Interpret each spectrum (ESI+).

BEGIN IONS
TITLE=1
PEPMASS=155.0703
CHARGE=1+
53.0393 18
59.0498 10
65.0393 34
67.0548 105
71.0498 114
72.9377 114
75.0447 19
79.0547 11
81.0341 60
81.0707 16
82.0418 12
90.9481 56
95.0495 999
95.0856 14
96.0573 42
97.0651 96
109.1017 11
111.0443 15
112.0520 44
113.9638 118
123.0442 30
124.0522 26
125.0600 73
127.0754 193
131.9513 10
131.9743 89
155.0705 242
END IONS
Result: Composition C8H11O3+; not identified further. Estimated probability 1.00. RT = 572 s.
Fragment ions: 67.0548 = C5H7+ (C3H4O3 lost) | 71.0498 = C4H7O+ (C4H4O2 lost) | 81.0341 = C5H5O+ (C3H6O2 lost) | 95.0495 = C6H7O+ (C2H4O2 lost) | 97.0651 = C6H9O+ (C2H2O2 lost) | 125.0600 = C7H9O2+ (CH2O lost) | 127.0754 = C7H11O2+ (CO lost) | 155.0705 = C8H11O3+ precursor

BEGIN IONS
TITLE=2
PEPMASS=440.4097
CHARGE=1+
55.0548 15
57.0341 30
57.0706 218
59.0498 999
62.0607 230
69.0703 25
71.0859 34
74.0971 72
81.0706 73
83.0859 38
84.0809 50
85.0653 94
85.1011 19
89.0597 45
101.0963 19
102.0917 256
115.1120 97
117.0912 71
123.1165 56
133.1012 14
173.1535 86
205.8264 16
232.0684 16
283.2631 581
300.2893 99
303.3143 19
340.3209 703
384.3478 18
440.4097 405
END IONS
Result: C27H54NO3+; most likely C27H53NO3 as [M+H]+. No structure assigned. Estimated probability 0.92. RT = 575 s.
Ranked candidates for C27H53NO3 [M+H]+: CCCCCCCCCCCCCCCC(=O)OCCN1C(C)(C)CC(O)CC1(C)C (in silico), p=0.20 | not listed, p=0.80
Fragment ions: 57.0706 = C4H9+ | 59.0498 = C3H7O+ | 62.0607 = C2H8NO+ | 74.0971 = C4H12N+ | 81.0706 = C6H9+ | 84.0809 = C5H10N+ | 85.0653 = C5H9O+ | 102.0917 = C5H12NO+ | 115.1120 = C7H15O+ | 117.0912 = C6H13O2+ | 123.1165 = C9H15+ | 173.1535 = C10H21O2+ | 283.2631 = C18H35O2+ | 300.2893 = C18H38NO2+ | 340.3209 = C21H42NO2+ | 440.4097 = C27H54NO3+ precursor

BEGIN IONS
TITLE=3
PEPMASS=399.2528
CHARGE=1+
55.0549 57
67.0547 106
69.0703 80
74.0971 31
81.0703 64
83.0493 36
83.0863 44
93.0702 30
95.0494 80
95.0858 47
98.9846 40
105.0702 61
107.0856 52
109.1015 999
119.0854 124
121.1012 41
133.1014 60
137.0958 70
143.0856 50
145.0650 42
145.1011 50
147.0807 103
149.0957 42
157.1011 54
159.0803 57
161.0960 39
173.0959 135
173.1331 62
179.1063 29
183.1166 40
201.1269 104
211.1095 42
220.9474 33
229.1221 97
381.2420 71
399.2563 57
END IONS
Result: Composition C25H35O4+; not identified further. Estimated probability 0.97. RT = 575 s.
Fragment ions: 55.0549 = C4H7+ | 67.0547 = C5H7+ | 69.0703 = C5H9+ | 81.0703 = C6H9+ | 83.0863 = C6H11+ | 95.0494 = C6H7O+ | 95.0858 = C7H11+ | 105.0702 = C8H9+ | 107.0856 = C8H11+ | 109.1015 = C8H13+ | 119.0854 = C9H11+ | 121.1012 = C9H13+ | 133.1014 = C10H13+ | 137.0958 = C9H13O+ | 143.0856 = C11H11+ | 145.0650 = C10H9O+ | 145.1011 = C11H13+ | 147.0807 = C10H11O+ | 149.0957 = C10H13O+ | 157.1011 = C12H13+ | 159.0803 = C11H11O+ | 173.0959 = C12H13O+ | 173.1331 = C13H17+ | 183.1166 = C14H15+ | 201.1269 = C14H17O+ | 229.1221 = C15H17O2+ | 381.2420 = C25H33O3+ (H2O lost) | 399.2563 = C25H35O4+ precursor

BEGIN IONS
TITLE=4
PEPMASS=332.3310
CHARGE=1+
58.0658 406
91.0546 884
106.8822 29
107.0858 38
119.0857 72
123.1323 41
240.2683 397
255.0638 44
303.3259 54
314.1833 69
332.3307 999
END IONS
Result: [M]+ of C23H42N: Benzyl-dimethyl-tetradecylammonium, CCCCCCCCCCCCCC[N+](C)(C)Cc1ccccc1, or an isomer much like it. Class: Benzene and substituted derivatives. Estimated probability 0.94. RT = 576 s.
Ranked candidates for C23H42N [M]+: Benzyl-dimethyl-tetradecylammonium, CCCCCCCCCCCCCC[N+](C)(C)Cc1ccccc1, p=0.94 | not listed, p=0.06
Fragment ions: 58.0658 = C3H8N+ | 91.0546 = C7H7+ | 107.0858 = C8H11+ | 119.0857 = C9H11+ | 240.2683 = C16H34N+ (C7H8 lost) | 332.3307 = C23H42N+ precursor

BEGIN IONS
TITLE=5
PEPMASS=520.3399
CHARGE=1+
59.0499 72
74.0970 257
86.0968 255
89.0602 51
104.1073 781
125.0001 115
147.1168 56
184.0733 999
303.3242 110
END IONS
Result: Lipid: LPC 18:2 (C26H50NO7P, [M+H]+). RT = 576 s.
Fragment ions: 59.0499 = C3H7O+ | 74.0970 = C4H12N+ | 86.0968 = C5H12N+ | 104.1073 = C5H14NO+ | 125.0001 = C2H6O4P+ | 147.1168 = C11H15+ | 184.0733 = C5H15NO4P+

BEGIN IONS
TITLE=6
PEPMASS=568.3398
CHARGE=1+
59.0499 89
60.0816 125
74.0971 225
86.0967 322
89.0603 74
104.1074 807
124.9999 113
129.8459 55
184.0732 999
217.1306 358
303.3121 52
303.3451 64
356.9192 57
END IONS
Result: Level 3: LPC 22:6 | C30H50NO7P | [M+H]+. RT = 577 s.
Fragment ions: 59.0499 = C3H7O+ | 60.0816 = C3H10N+ | 74.0971 = C4H12N+ | 86.0967 = C5H12N+ | 104.1074 = C5H14NO+ | 124.9999 = C2H6O4P+ | 184.0732 = C5H15NO4P+

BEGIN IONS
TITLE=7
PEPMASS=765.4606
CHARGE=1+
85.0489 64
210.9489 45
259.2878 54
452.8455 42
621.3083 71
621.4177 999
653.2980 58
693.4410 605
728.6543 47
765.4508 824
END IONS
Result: No confident match or formula. RT = 578 s

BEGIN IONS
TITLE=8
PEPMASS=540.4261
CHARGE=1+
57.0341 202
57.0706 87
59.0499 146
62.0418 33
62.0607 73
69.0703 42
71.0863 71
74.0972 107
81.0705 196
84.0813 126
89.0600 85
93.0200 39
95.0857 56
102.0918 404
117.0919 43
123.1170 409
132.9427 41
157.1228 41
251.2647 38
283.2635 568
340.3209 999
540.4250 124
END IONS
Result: C31H58NO6+; most likely C31H57NO6 as [M+H]+. No structure assigned. Class: Fatty Acyls. Estimated probability 0.93. RT = 582 s.
Ranked candidates for C31H57NO6 [M+H]+: CCCCCCCCCCCCCCCC(=O)OCCN1C(C)(C)CC(OC(=O)CCC(=O)O)CC1(C)C (in silico), p=0.23 | not listed, p=0.77
Fragment ions: 57.0341 = C3H5O+ | 57.0706 = C4H9+ | 59.0499 = C3H7O+ | 62.0607 = C2H8NO+ | 69.0703 = C5H9+ | 71.0863 = C5H11+ | 74.0972 = C4H12N+ | 81.0705 = C6H9+ | 84.0813 = C5H10N+ | 95.0857 = C7H11+ | 102.0918 = C5H12NO+ | 117.0919 = C6H13O2+ | 123.1170 = C9H15+ | 157.1228 = C9H17O2+ | 283.2635 = C18H35O2+ | 340.3209 = C21H42NO2+ | 540.4250 = C31H58NO6+ precursor

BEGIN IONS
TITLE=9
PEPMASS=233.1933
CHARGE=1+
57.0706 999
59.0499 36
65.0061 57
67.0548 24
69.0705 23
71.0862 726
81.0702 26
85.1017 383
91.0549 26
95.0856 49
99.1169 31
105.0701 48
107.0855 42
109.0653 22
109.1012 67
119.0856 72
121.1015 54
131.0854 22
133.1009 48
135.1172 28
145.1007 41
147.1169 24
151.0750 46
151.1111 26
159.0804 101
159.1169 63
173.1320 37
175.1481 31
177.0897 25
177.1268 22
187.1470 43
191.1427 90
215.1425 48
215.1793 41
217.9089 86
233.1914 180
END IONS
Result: C13H29OS+; most likely C13H28OS as [M+H]+. No structure assigned. Estimated probability 0.91. RT = 583 s.
Ranked candidates for C13H28OS [M+H]+: 1-methylsulfinyldodecane, CCCCCCCCCCCCS(C)=O, p=0.47 | not listed, p=0.53
Fragment ions: 57.0706 = C4H9+ | 65.0061 = CH5OS+ | 71.0862 = C5H11+ | 85.1017 = C6H13+ | 95.0856 = C7H11+ | 109.1012 = C8H13+ | 233.1914 = C13H29OS+ precursor

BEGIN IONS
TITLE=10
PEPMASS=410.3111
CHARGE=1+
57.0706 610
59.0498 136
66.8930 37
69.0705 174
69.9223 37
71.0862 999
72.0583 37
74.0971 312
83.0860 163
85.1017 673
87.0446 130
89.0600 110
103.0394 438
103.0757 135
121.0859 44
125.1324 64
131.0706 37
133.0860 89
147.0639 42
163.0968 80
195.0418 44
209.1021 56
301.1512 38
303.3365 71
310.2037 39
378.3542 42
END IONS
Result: Composition C20H44NO7+; not identified further. Estimated probability 0.94. RT = 583 s.
Fragment ions: 57.0706 = C4H9+ | 59.0498 = C3H7O+ | 69.0705 = C5H9+ | 71.0862 = C5H11+ | 83.0860 = C6H11+ | 85.1017 = C6H13+ | 87.0446 = C4H7O2+ | 89.0600 = C4H9O2+ | 103.0394 = C4H7O3+ | 103.0757 = C5H11O2+ | 121.0859 = C5H13O3+ | 125.1324 = C9H17+ | 133.0860 = C6H13O3+ | 163.0968 = C7H15O4+ | 209.1021 = C8H17O6+

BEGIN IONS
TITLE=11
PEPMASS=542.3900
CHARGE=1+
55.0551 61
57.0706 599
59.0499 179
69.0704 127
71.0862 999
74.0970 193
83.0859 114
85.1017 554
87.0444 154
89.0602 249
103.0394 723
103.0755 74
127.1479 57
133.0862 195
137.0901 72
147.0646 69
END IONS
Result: C26H56NO10+; most likely C26H52O10 as [M+NH4]+. No structure assigned. Estimated probability 0.98. RT = 583 s.
Ranked candidates for C26H52O10 [M+NH4]+: CCCCCCCCCCOCCOCCOCCOCCOCCOCCOCCOCC(=O)O, p=0.50 | CCCCCCOCCOCCOCCOCCOCCOCCOCCOCC(=O)OC(C)(C)C, p=0.18 | not listed, p=0.32
Fragment ions: 55.0551 = C4H7+ | 57.0706 = C4H9+ | 59.0499 = C3H7O+ | 69.0704 = C5H9+ | 71.0862 = C5H11+ | 83.0859 = C6H11+ | 85.1017 = C6H13+ | 87.0444 = C4H7O2+ | 89.0602 = C4H9O2+ | 103.0394 = C4H7O3+ | 103.0755 = C5H11O2+ | 127.1479 = C9H19+ | 133.0862 = C6H13O3+ | 147.0646 = C6H11O4+

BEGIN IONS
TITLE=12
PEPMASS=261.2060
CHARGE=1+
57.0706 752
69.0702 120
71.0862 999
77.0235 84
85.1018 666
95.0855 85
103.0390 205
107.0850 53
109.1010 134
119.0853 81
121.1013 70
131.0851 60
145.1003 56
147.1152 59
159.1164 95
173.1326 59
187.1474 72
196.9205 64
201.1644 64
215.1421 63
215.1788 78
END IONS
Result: C14H29O4+; most likely C14H28O4 as [M+H]+. No structure assigned. Estimated probability 0.99. RT = 584 s.
Fragment ions: 57.0706 = C4H9+ | 69.0702 = C5H9+ | 71.0862 = C5H11+ | 77.0235 = C2H5O3+ | 85.1018 = C6H13+ | 95.0855 = C7H11+ | 103.0390 = C4H7O3+ | 107.0850 = C8H11+ | 109.1010 = C8H13+ | 119.0853 = C9H11+ | 121.1013 = C9H13+ | 131.0851 = C10H11+ | 159.1164 = C12H15+ | 173.1326 = C13H17+ (CH12O4 lost)

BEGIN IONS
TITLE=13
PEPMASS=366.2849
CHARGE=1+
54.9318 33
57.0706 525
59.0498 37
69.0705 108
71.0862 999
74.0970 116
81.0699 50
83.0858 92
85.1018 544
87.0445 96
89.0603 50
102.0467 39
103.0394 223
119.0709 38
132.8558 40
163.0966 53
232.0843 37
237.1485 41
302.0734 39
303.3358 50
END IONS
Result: C18H40NO6+; most likely C18H36O6 as [M+NH4]+. No structure assigned. Estimated probability 0.94. RT = 585 s.
Ranked candidates for C18H36O6 [M+NH4]+: 2-[2-[2-(2-decoxyethoxy)ethoxy]ethoxy]acetic acid, CCCCCCCCCCOCCOCCOCCOCC(=O)O, p=0.29 | not listed, p=0.71
Fragment ions: 57.0706 = C4H9+ | 69.0705 = C5H9+ | 71.0862 = C5H11+ | 81.0699 = C6H9+ | 83.0858 = C6H11+ | 85.1018 = C6H13+ | 87.0445 = C4H7O2+ | 89.0603 = C4H9O2+ | 103.0394 = C4H7O3+ | 163.0966 = C7H15O4+

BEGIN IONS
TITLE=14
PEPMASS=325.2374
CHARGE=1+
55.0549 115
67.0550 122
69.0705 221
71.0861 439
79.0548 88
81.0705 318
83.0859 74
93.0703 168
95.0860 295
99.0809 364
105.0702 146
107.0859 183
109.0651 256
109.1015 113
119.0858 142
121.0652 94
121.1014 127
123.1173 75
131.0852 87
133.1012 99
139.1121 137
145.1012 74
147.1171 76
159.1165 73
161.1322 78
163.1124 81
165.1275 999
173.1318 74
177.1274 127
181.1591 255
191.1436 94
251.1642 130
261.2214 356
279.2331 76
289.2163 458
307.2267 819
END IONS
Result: C19H33O4+; most likely C19H32O4 as [M+H]+. No structure assigned. Estimated probability 0.94. RT = 588 s.
Fragment ions: 55.0549 = C4H7+ | 67.0550 = C5H7+ | 69.0705 = C5H9+ | 71.0861 = C5H11+ | 79.0548 = C6H7+ | 81.0705 = C6H9+ | 83.0859 = C6H11+ | 93.0703 = C7H9+ | 95.0860 = C7H11+ | 99.0809 = C6H11O+ | 105.0702 = C8H9+ | 107.0859 = C8H11+ | 109.0651 = C7H9O+ | 109.1015 = C8H13+ | 119.0858 = C9H11+ | 121.0652 = C8H9O+ | 121.1014 = C9H13+ | 123.1173 = C9H15+ | 131.0852 = C10H11+ | 133.1012 = C10H13+ | 139.1121 = C9H15O+ | 145.1012 = C11H13+ | 147.1171 = C11H15+ | 159.1165 = C12H15+ | 161.1322 = C12H17+ | 163.1124 = C11H15O+ | 165.1275 = C11H17O+ | 173.1318 = C13H17+ | 177.1274 = C12H17O+ | 181.1591 = C12H21O+ | 191.1436 = C13H19O+ | 251.1642 = C15H23O3+ (C4H10O lost) | 261.2214 = C18H29O+ (CH2O2 + H2O lost) | 279.2331 = C18H31O2+ (CH2O2 lost) | 289.2163 = C19H29O2+ (2 H2O lost) | 307.2267 = C19H31O3+ (H2O lost)

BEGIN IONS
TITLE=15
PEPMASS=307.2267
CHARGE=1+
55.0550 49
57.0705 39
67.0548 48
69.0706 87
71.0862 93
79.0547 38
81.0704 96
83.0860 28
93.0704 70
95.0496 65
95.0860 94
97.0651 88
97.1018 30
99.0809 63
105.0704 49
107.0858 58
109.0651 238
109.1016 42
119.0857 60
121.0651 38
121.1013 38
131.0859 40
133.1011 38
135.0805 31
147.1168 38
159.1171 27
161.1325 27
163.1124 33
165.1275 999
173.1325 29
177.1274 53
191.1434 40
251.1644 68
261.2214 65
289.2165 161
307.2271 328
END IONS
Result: Composition C19H31O3+; not identified further. Estimated probability 1.00. Co-elutes with scan 14, which gives this ion as a fragment: possibly formed in the source. RT = 588 s.
Fragment ions: 55.0550 = C4H7+ | 67.0548 = C5H7+ | 69.0706 = C5H9+ | 71.0862 = C5H11+ | 81.0704 = C6H9+ | 93.0704 = C7H9+ | 95.0496 = C6H7O+ | 95.0860 = C7H11+ | 97.0651 = C6H9O+ | 99.0809 = C6H11O+ | 105.0704 = C8H9+ | 107.0858 = C8H11+ | 109.0651 = C7H9O+ | 109.1016 = C8H13+ | 119.0857 = C9H11+ | 131.0859 = C10H11+ | 165.1275 = C11H17O+ | 177.1274 = C12H17O+ | 251.1644 = C15H23O3+ (C4H8 lost) | 261.2214 = C18H29O+ (CH2O2 lost) | 289.2165 = C19H29O2+ (H2O lost) | 307.2271 = C19H31O3+ precursor

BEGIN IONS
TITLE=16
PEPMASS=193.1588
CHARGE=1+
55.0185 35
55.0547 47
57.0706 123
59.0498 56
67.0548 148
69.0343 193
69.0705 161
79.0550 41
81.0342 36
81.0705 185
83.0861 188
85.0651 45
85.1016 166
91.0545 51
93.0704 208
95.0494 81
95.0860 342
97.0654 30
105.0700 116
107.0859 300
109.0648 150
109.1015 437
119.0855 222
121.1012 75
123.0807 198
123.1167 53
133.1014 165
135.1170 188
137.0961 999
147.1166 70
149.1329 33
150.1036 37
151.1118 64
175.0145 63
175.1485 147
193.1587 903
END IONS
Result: Level 3: related to the [M+H-H2O]+ ion of 2,4,7,9-Tetramethyl-5-decyne-4,7-diol, CC(C)CC(C)(O)C#CC(C)(O)CC(C)C, with -CH4 (-16.0313 Da). That gives C13H21O+. Treat the relationship as a lead only. RT = 589 s.
Fragment ions: 55.0547 = C4H7+ | 57.0706 = C4H9+ | 59.0498 = C3H7O+ | 67.0548 = C5H7+ | 69.0343 = C4H5O+ | 69.0705 = C5H9+ | 79.0550 = C6H7+ | 81.0342 = C5H5O+ | 81.0705 = C6H9+ | 83.0861 = C6H11+ | 85.0651 = C5H9O+ | 85.1016 = C6H13+ | 91.0545 = C7H7+ | 93.0704 = C7H9+ | 95.0494 = C6H7O+ (C7H14 lost) | 95.0860 = C7H11+ (C6H10O lost) | 97.0654 = C6H9O+ (C7H12 lost) | 105.0700 = C8H9+ (C5H12O lost) | 107.0859 = C8H11+ (C5H10O lost) | 109.0648 = C7H9O+ (C6H12 lost) | 109.1015 = C8H13+ (C5H8O lost) | 119.0855 = C9H11+ (C4H10O lost) | 121.1012 = C9H13+ (C4H8O lost) | 123.0807 = C8H11O+ (C5H10 lost) | 123.1167 = C9H15+ (C4H6O lost) | 133.1014 = C10H13+ (C3H8O lost) | 135.1170 = C10H15+ (C3H6O lost) | 137.0961 = C9H13O+ (C4H8 lost) | 149.1329 = C11H17+ (C2H4O lost) | 151.1118 = C10H15O+ (C3H6 lost) | 175.1485 = C13H19+ (H2O lost) | 193.1587 = C13H21O+ precursor

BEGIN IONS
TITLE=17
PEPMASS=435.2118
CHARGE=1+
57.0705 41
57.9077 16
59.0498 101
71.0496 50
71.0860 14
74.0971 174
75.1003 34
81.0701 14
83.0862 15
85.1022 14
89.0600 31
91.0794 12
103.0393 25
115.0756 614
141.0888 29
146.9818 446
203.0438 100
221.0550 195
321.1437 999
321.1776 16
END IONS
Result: C18H37NaO8P+; most likely C18H37O8P as [M+Na]+. No structure assigned. Estimated probability 0.96. RT = 589 s.
Ranked candidates for C18H37O8P [M+Na]+: bis(2-butoxyethyl) 2-(4-oxobutoxy)ethyl phosphate, CCCCOCCOP(=O)(OCCOCCCC)OCCOCCCC=O, p=0.11 | CCCCOCCOP(=O)(OCCOCCCC)OCCOC(=O)CCC (in silico), p=0.08 | CCCCOCCOP(=O)(OCCOCCCC)OCCOC(=O)C(C)C (in silico), p=0.03 | not listed, p=0.78
Fragment ions: 57.0705 = C4H9+ | 59.0498 = C3H7O+ | 71.0496 = C4H7O+ | 115.0756 = C6H11O2+ | 146.9818 = C2H5NaO4P+ | 203.0438 = C6H13NaO4P+ | 221.0550 = C6H15NaO5P+ | 321.1437 = C12H27NaO6P+

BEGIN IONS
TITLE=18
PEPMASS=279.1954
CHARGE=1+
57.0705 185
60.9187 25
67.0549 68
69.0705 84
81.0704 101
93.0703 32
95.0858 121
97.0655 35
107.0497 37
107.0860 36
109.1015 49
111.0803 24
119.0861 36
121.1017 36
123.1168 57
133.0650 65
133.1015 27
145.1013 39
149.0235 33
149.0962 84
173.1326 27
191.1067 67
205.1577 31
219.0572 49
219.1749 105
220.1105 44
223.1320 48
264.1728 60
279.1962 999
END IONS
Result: Composition C17H27O3+; not identified further. Estimated probability 1.00. RT = 589 s.
Fragment ions: 57.0705 = C4H9+ | 67.0549 = C5H7+ | 69.0705 = C5H9+ | 81.0704 = C6H9+ | 93.0703 = C7H9+ | 95.0858 = C7H11+ | 97.0655 = C6H9O+ | 107.0497 = C7H7O+ | 107.0860 = C8H11+ | 109.1015 = C8H13+ | 111.0803 = C7H11O+ | 119.0861 = C9H11+ | 121.1017 = C9H13+ | 123.1168 = C9H15+ | 133.0650 = C9H9O+ | 133.1015 = C10H13+ | 145.1013 = C11H13+ | 149.0962 = C10H13O+ | 173.1326 = C13H17+ | 191.1067 = C12H15O2+ (C5H12O lost) | 219.1749 = C15H23O+ (C2H4O2 lost) | 264.1728 = C16H24O3+• | 279.1962 = C17H27O3+ precursor

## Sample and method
Source given for the study: environmental samples
MS platform: Q Exactive HF
Study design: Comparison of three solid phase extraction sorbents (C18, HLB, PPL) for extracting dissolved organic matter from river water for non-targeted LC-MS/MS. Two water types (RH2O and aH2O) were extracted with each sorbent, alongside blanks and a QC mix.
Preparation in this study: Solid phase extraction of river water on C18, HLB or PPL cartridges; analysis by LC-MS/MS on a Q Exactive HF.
Extract: HLB solid phase extraction
Material: river water dissolved organic matter
Study: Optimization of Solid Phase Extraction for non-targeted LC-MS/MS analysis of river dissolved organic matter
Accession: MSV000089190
